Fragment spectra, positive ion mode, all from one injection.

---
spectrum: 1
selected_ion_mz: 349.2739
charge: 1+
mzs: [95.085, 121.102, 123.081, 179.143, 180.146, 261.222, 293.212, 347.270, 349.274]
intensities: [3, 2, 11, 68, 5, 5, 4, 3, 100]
label: ["C7H11+", null, "C8H11O+", "C12H19O+ loss of C10H18O2", null, "C18H29O+ loss of C4H8O2", "C18H29O3+ loss of C4H8", null, null]
ID: Likely formula C22H36O3 ([M+H]+, ion C22H37O3+). (p = 0.92). RT = 8.2 min.
Structure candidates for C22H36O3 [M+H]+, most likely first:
- 0.50 12,15-Epoxy-13,14-dimethyleicosa-10,12,14-trienoic acid, CCCCCc1oc(C=CCCCCCCCCC(=O)O)c(C)c1C
- 0.04 10-(4-octylfuran-3-yl)dec-8-enoic acid, CCCCCCCCc1cocc1CC=CCCCCCCC(=O)O
- 0.46 other

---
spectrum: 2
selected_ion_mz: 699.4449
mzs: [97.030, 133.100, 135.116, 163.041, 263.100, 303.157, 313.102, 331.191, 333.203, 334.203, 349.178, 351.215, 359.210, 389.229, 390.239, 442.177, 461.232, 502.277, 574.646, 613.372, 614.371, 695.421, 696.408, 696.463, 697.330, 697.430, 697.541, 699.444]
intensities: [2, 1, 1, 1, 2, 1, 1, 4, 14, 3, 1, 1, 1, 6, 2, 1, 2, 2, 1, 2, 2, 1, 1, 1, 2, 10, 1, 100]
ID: Not annotated. RT = 8.4 min

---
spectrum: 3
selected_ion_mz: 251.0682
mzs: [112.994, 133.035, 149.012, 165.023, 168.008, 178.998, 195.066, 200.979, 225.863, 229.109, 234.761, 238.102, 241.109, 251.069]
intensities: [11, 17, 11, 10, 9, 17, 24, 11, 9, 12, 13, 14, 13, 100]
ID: No annotation. RT = 8.7 min

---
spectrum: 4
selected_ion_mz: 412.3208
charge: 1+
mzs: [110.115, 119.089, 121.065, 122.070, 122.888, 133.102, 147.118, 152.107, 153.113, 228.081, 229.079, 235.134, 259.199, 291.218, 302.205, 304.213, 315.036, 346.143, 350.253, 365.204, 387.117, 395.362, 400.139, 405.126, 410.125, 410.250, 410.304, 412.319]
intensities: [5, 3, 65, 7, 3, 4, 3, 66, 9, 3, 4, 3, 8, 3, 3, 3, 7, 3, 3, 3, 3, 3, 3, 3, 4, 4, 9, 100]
label: [null, null, "C8H9O+", null, null, null, null, "C9H14NO+", null, null, null, null, null, null, null, null, null, null, null, null, null, null, null, null, null, null, null, "precursor"]
ID: Composition C27H42NO2+; not identified further. (p = 0.99). RT = 9.1 min

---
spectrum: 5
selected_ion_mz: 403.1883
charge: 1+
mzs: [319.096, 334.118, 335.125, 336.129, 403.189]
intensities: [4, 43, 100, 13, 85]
label: [null, "C19H19NaO4+•", "C19H20NaO4+ loss of C5H8", null, "precursor"]
ID: Likely formula C24H28O4 ([M+Na]+, ion C24H28NaO4+). (p = 0.98). RT = 9.2 min.
Structure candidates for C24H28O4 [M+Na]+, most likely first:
- 0.26 Ponfolin, C=CC(C)(C)Oc1c2c(c(C(C)(C)C=C)c3oc(=O)ccc13)OC(C)(C)C=C2
- 0.04 Clausarin, C=CC(C)(C)c1cc2c(O)c3c(c(C(C)(C)C=C)c2oc1=O)OC(C)(C)C=C3
- 0.70 other

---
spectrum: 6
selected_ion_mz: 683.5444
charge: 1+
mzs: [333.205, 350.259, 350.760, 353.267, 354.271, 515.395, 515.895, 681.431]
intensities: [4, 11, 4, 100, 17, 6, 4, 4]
label: [null, null, null, null, null, "C29H55O7+ loss of C9H21NaO", null, null]
ID: Composition C38H76NaO8+; not identified further. (p = 0.99). RT = 9.2 min

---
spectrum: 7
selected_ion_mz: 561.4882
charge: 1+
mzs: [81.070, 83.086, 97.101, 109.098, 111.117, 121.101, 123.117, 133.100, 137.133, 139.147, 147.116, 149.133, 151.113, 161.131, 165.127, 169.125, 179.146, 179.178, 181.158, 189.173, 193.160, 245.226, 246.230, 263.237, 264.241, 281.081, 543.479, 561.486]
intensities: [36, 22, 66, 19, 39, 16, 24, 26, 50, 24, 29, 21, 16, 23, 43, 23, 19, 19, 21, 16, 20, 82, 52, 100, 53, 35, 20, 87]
label: ["C6H9+", "C6H11+", "C7H13+", null, "C8H15+", "C9H13+", "C9H15+", "C10H13+", "C10H17+", "C10H19+", "C11H15+", "C11H17+", null, "C12H17+", "C11H17O+", null, null, "C13H23+", "C12H21O+", null, null, "C18H29+", null, "C18H31O+", null, null, "C36H63O3+ loss of H2O", "precursor"]
ID: Composition C36H65O4+; not identified further. Likely class: Fatty Acyls. (p = 1.00). RT = 9.5 min

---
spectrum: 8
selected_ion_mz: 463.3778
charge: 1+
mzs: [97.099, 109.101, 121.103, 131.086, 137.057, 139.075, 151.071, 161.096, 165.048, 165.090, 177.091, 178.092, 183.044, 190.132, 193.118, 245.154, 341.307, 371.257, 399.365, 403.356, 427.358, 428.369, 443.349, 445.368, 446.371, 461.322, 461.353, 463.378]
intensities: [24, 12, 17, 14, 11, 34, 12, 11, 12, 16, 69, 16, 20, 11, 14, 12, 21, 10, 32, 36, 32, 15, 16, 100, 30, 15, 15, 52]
label: [null, "C8H13+", null, "C10H11+", null, "C8H11O2+", null, "C11H13O+", null, "C10H13O2+", "C11H13O2+", null, null, null, null, "C16H21O2+", null, null, null, "C27H47O2+ loss of C2H4O2", "C29H47O2+ loss of 2 H2O", null, null, "C29H49O3+ loss of H2O", null, null, null, "precursor"]
ID: Composition C29H51O4+; not identified further. (p = 0.98). RT = 10.4 min.
Structure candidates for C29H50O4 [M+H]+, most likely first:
- 0.19 Alpha-Tocospiro A, CC(=O)C1(O)C(C)=C(C)C(=O)C12CCC(C)(CCCC(C)CCCC(C)CCCC(C)C)O2
- 0.07 CC(=O)C12OC(C)(CCCC(C)CCCC(C)CCCC(C)C)CCC1(O)C(=O)C(C)=C2C
- 0.05 CC1=C(C)C(=O)C(CCC(C)(O)CCCC(C)CCCC(C)CCCC(C)(C)O)=C(C)C1=O
- 0.04 CC1=C2CCC(C)(CCCC(C)CCCC(C)CCCC(C)C)OC23OC3(C)C(C)(O)C1=O
- 0.65 other

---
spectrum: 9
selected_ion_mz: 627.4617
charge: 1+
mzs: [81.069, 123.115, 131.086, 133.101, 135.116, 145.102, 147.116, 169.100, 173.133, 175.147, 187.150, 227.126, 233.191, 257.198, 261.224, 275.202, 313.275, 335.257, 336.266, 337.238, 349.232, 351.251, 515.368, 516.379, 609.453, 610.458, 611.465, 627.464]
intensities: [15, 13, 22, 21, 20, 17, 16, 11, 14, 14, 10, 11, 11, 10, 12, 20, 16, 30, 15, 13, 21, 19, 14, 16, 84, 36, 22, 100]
label: ["C6H9+", null, "C10H11+", "C10H13+", "C10H15+", null, "C11H15+", "C13H13+", "C13H17+", "C13H19+", null, null, null, null, null, null, null, "C21H35O3+", "C21H36O3+•", "C20H33O4+", null, "C21H35O4+", null, "C32H52O5+•", "C39H61O5+ loss of H2O", null, null, "precursor"]
ID: Best ion formula, uncertain: C39H63O6+. (p = 0.82). RT = 10.9 min

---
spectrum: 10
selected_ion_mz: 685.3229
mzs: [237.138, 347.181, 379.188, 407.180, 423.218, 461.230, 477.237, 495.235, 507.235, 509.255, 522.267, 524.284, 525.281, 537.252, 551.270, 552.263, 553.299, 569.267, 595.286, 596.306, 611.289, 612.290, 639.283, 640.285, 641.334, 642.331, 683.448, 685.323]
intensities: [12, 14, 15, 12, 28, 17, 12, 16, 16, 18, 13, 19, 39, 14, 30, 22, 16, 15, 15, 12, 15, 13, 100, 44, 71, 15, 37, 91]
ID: Unassigned. RT = 11.0 min

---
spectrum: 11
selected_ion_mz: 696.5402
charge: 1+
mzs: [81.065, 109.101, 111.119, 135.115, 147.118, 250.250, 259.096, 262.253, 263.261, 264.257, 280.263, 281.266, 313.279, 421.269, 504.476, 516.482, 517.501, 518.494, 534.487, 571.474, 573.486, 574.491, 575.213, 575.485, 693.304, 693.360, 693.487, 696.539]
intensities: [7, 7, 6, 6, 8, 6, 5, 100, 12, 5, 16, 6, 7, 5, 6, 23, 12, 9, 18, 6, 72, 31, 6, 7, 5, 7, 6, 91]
label: [null, "C8H13+", null, null, null, null, "C15H15O4+", "C18H32N+", null, null, "C18H34NO+", null, null, null, "C33H62NO2+ loss of C7H12O6", null, null, "C34H64NO2+ loss of C6H10O6", "C34H64NO3+ loss of C6H10O5", null, "C37H65O4+ loss of C3H9NO4", null, null, null, null, null, null, "precursor"]
ID: Likely formula C40H73NO8 ([M+H]+, ion C40H74NO8+). Likely class: Sphingolipids. (p = 0.92). RT = 11.6 min

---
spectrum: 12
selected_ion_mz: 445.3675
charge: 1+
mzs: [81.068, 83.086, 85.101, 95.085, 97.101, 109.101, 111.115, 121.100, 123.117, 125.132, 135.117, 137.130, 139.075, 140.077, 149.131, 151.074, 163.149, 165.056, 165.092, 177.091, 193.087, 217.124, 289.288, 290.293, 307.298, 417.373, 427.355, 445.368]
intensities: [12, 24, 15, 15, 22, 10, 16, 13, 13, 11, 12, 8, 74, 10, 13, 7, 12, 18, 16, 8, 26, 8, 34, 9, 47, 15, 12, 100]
label: [null, "C6H11+", "C6H13+", "C7H11+", "C7H13+", "C8H13+", null, "C9H13+", "C9H15+", "C9H17+", "C10H15+", null, "C8H11O2+", null, "C11H17+", "C9H11O2+", "C12H19+", null, null, "C11H13O2+", null, null, "C21H37+ loss of C8H12O3", null, "C21H39O+ loss of C8H10O2", "C28H49O2+ loss of CO", "C29H47O2+ loss of H2O", "precursor"]
ID: Composition C29H49O3+; not identified further. (p = 0.91). RT = 11.9 min

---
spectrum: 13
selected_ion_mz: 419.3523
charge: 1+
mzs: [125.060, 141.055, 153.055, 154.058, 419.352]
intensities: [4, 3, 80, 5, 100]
label: ["C7H9O2+", null, "C8H9O3+", null, "precursor"]
ID: Likely formula C27H46O3 ([M+H]+, ion C27H47O3+). (p = 0.91). RT = 12.3 min.
Structure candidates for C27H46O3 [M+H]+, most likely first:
- 0.08 CCCCCCCCCCCCCCCCCCCCC1=CC(=O)C=C(OC)C1=O (in silico)
- 0.04 COc1c(O)cc(O)cc1CCC(C)CCCC(C)CCCC(C)CCC=C(C)C
- 0.88 other

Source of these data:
Organism or sample type: Citrus sinensis
Mass spectrometer: maXis 4G
Preparation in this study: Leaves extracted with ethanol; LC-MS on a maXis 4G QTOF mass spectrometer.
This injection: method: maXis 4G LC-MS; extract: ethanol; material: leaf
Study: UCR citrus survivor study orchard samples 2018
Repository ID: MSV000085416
